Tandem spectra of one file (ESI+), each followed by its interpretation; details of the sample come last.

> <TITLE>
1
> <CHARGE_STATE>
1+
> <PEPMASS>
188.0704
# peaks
- m/z: 61.040; Int: 31
- m/z: 128.049; Int: 23
- m/z: 146.060; Int: 999 (C9H8NO+ loss of C2H2O)
- m/z: 147.063; Int: 104
- m/z: 169.076; Int: 22
- m/z: 174.055; Int: 607 (C10H8NO2+ loss of CH2)
- m/z: 175.058; Int: 79
- m/z: 188.070; Int: 627 (precursor)
ID: The ion is C11H10NO2+. (p = 1.00). RT 3.2 min.

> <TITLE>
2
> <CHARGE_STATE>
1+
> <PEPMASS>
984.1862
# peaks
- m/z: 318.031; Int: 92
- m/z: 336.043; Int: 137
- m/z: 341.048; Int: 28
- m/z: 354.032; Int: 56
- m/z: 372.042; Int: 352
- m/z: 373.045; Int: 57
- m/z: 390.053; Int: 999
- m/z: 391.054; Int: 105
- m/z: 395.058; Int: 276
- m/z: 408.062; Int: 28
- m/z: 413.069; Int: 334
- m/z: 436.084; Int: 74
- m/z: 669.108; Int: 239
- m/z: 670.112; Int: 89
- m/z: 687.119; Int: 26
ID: No annotation. RT 3.2 min.

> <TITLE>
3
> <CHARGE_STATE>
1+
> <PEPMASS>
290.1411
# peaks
- m/z: 61.040; Int: 60
- m/z: 71.049; Int: 293 (C4H7O+)
- m/z: 76.022; Int: 140 (C2H6NS+)
- m/z: 77.006; Int: 411 (C2H5OS+)
- m/z: 83.060; Int: 30
- m/z: 84.044; Int: 42 (C4H6NO+)
- m/z: 88.039; Int: 35
- m/z: 94.032; Int: 450 (C2H8NOS+)
- m/z: 118.032; Int: 101 (C4H8NOS+)
- m/z: 122.027; Int: 999 (C3H8NO2S+)
- m/z: 123.030; Int: 46
- m/z: 127.112; Int: 186 (C8H15O+)
- m/z: 130.050; Int: 114 (C5H8NO3+)
- m/z: 146.027; Int: 96 (C5H8NO2S+)
- m/z: 162.037; Int: 126
- m/z: 164.038; Int: 544 (C5H10NO3S+)
- m/z: 165.041; Int: 43
- m/z: 184.115; Int: 40
ID: Likely formula C13H23NO4S ([M+H]+, ion C13H24NO4S+). (p = 0.92). RT 3.2 min.

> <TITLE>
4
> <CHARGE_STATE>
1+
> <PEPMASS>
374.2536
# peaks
- m/z: 60.081; Int: 177 (C3H10N+)
- m/z: 61.040; Int: 37
- m/z: 83.085; Int: 26 (C6H11+)
- m/z: 85.029; Int: 586 (C4H5O2+)
- m/z: 93.069; Int: 23
- m/z: 111.044; Int: 28 (C6H7O2+)
- m/z: 111.080; Int: 30 (C7H11O+)
- m/z: 135.117; Int: 33 (C10H15+)
- m/z: 144.102; Int: 31 (C7H14NO2+)
- m/z: 148.004; Int: 62
- m/z: 149.132; Int: 163 (C11H17+)
- m/z: 167.143; Int: 109 (C11H19O+)
- m/z: 181.123; Int: 147 (C11H17O2+)
- m/z: 231.159; Int: 320 (C12H23O4+)
- m/z: 232.163; Int: 59
- m/z: 297.169; Int: 35 (C16H25O5+ loss of C3H11NO)
- m/z: 315.179; Int: 69 (C16H27O6+ loss of C3H9N)
- m/z: 374.254; Int: 999 (precursor)
ID: Fragments are those of a acylcarnitine. Mass fits CAR 12:1;O2, C19H35NO6, as [M+H]+. RT 3.2 min.

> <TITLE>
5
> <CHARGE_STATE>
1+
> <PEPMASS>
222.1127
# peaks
- m/z: 91.054; Int: 24
- m/z: 98.987; Int: 21
- m/z: 105.034; Int: 674 (C7H5O+)
- m/z: 106.037; Int: 72
- m/z: 120.045; Int: 77 (C7H6NO+)
- m/z: 135.008; Int: 24
- m/z: 140.013; Int: 23
- m/z: 147.080; Int: 999 (C10H11O+ loss of C2H5NO2)
- m/z: 148.084; Int: 131
- m/z: 158.024; Int: 45
- m/z: 180.066; Int: 89 (C9H10NO3+ loss of C3H6)
- m/z: 180.989; Int: 22
ID: The ion is C12H16NO3+. (p = 0.93). RT 3.3 min.

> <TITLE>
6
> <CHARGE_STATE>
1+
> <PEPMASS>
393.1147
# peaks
- m/z: 72.081; Int: 69 (C4H10N+)
- m/z: 100.112; Int: 41 (C6H14N+)
- m/z: 105.033; Int: 324 (C7H5O+)
- m/z: 106.032; Int: 22
- m/z: 148.079; Int: 22
- m/z: 204.138; Int: 155 (C13H18NO+)
- m/z: 205.142; Int: 27
- m/z: 226.053; Int: 139 (C10H12NO3S+)
- m/z: 268.100; Int: 999 (C13H18NO3S+)
- m/z: 269.103; Int: 167
- m/z: 393.115; Int: 51 (precursor)
ID: Likely formula C15H24N2O6S2 ([M+H]+, ion C15H25N2O6S2+). (p = 0.97). RT 3.3 min.
Possible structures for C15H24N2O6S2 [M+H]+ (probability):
CCCN(CCC)S(=O)(=O)c1ccc(C(=O)NCCS(=O)(=O)O)cc1 (in silico) (0.23)
not listed (0.77)

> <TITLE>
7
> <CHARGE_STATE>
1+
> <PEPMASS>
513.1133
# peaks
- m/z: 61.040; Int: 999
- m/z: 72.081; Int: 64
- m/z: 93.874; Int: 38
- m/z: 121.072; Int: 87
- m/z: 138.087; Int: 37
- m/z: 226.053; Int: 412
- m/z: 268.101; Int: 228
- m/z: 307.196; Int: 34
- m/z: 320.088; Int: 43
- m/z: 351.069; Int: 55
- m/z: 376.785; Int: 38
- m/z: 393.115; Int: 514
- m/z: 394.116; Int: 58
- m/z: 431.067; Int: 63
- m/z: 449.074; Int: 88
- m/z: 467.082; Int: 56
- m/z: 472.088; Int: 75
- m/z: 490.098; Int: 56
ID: Not annotated. RT 3.3 min.

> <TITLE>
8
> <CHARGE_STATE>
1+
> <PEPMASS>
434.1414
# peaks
- m/z: 105.033; Int: 264 (C7H5O+)
- m/z: 148.079; Int: 21
- m/z: 204.138; Int: 127 (C13H18NO+)
- m/z: 226.053; Int: 22
- m/z: 268.100; Int: 999 (C13H18NO3S+)
- m/z: 269.103; Int: 166
- m/z: 393.115; Int: 78 (C15H25N2O6S2+ loss of C2H3N)
ID: The ion is C17H28N3O6S2+. Another ion of the same compound would help confirm this. (p = 0.92). RT 3.3 min.

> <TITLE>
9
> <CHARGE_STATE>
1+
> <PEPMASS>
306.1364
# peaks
- m/z: 55.018; Int: 207 (C3H3O+)
- m/z: 55.055; Int: 138 (C4H7+)
- m/z: 61.040; Int: 167
- m/z: 76.022; Int: 451 (C2H6NS+)
- m/z: 84.045; Int: 128 (C4H6NO+)
- m/z: 97.101; Int: 194 (C7H13+)
- m/z: 118.032; Int: 999 (C4H8NOS+)
- m/z: 125.096; Int: 953 (C8H13O+)
- m/z: 130.050; Int: 119 (C5H8NO3+)
- m/z: 146.027; Int: 790 (C5H8NO2S+)
- m/z: 180.102; Int: 126 (C10H14NO2+)
- m/z: 200.110; Int: 427 (C10H18NOS+)
- m/z: 218.121; Int: 55 (C10H20NO2S+ loss of C3H4O3)
- m/z: 224.110; Int: 135 (C12H18NOS+ loss of CH6O4)
- m/z: 242.122; Int: 159 (C12H20NO2S+ loss of CH2O2 + H2O)
- m/z: 246.116; Int: 66 (C11H20NO3S+ loss of C2H4O2)
- m/z: 260.131; Int: 250 (C12H22NO3S+ loss of CH2O2)
- m/z: 264.126; Int: 47 (C11H22NO4S+ loss of C2H2O)
ID: Likely formula C13H23NO5S ([M+H]+, ion C13H24NO5S+). (p = 0.96). RT 3.3 min.

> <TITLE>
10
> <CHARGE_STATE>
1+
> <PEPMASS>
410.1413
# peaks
- m/z: 61.040; Int: 56
- m/z: 72.081; Int: 396 (C4H10N+)
- m/z: 83.060; Int: 62 (C4H7N2+)
- m/z: 84.052; Int: 41
- m/z: 100.112; Int: 236 (C6H14N+)
- m/z: 105.034; Int: 88 (C7H5O+)
- m/z: 162.091; Int: 46 (C10H12NO+)
- m/z: 171.083; Int: 286 (C9H15OS+)
- m/z: 184.007; Int: 50 (C7H6NO3S+)
- m/z: 204.138; Int: 56 (C13H18NO+)
- m/z: 215.157; Int: 48 (C11H23N2S+)
- m/z: 226.053; Int: 672 (C10H12NO3S+)
- m/z: 227.056; Int: 74
- m/z: 251.772; Int: 40
- m/z: 268.100; Int: 999 (C13H18NO3S+)
- m/z: 269.102; Int: 151
- m/z: 393.114; Int: 714 (C15H25N2O6S2+ loss of NH3)
- m/z: 394.118; Int: 102
ID: Likely formula C15H24N2O6S2 ([M+NH4]+, ion C15H28N3O6S2+). (p = 0.96). RT 3.3 min.
Possible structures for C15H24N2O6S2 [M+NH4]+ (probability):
CCCN(CCC)S(=O)(=O)c1ccc(C(=O)NCCS(=O)(=O)O)cc1 (in silico) (0.20)
not listed (0.80)

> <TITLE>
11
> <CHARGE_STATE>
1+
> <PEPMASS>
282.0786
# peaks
- m/z: 65.039; Int: 72 (C5H5+)
- m/z: 68.050; Int: 126 (C4H6N+)
- m/z: 82.065; Int: 314 (C5H8N+)
- m/z: 95.049; Int: 86 (C6H7O+)
- m/z: 96.081; Int: 112 (C6H10N+)
- m/z: 97.089; Int: 447
- m/z: 112.076; Int: 36
- m/z: 121.028; Int: 100 (C7H5O2+)
- m/z: 139.039; Int: 364 (C7H7O3+)
- m/z: 149.035; Int: 681
- m/z: 150.038; Int: 54
- m/z: 168.995; Int: 107 (C7H5O3S+)
- m/z: 184.990; Int: 999 (C7H5O4S+ loss of C6H11N)
- m/z: 185.993; Int: 72
- m/z: 226.017; Int: 37
- m/z: 240.032; Int: 773 (C10H10NO4S+ loss of C3H6)
- m/z: 241.036; Int: 94
- m/z: 282.079; Int: 836 (precursor)
ID: The ion is C13H16NO4S+. (p = 0.99). RT 3.3 min.

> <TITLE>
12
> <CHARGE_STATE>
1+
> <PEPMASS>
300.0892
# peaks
- m/z: 56.050; Int: 443 (C3H6N+)
- m/z: 72.045; Int: 61 (C3H6NO+)
- m/z: 72.081; Int: 53 (C4H10N+)
- m/z: 73.053; Int: 81
- m/z: 79.054; Int: 25
- m/z: 81.070; Int: 81 (C6H9+)
- m/z: 83.061; Int: 73
- m/z: 86.060; Int: 79 (C4H8NO+)
- m/z: 98.096; Int: 999 (C6H12N+)
- m/z: 99.100; Int: 81
- m/z: 114.091; Int: 169 (C6H12NO+)
- m/z: 115.099; Int: 265
- m/z: 149.035; Int: 52
- m/z: 168.995; Int: 80 (C7H5O3S+)
- m/z: 184.990; Int: 41 (C7H5O4S+)
- m/z: 203.001; Int: 23
- m/z: 258.042; Int: 51 (C10H12NO5S+ loss of C3H6)
- m/z: 300.089; Int: 204 (precursor)
ID: The ion is C13H18NO5S+. Another ion of the same compound would help confirm this. (p = 0.90). RT 3.4 min.

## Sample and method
Species: Rattus norvegicus
Acquired on: Q Exactive
Preparation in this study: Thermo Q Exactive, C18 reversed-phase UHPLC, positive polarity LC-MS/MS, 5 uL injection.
Material: urine
Method: C18 RP-UHPLC, Q Exactive, positive mode
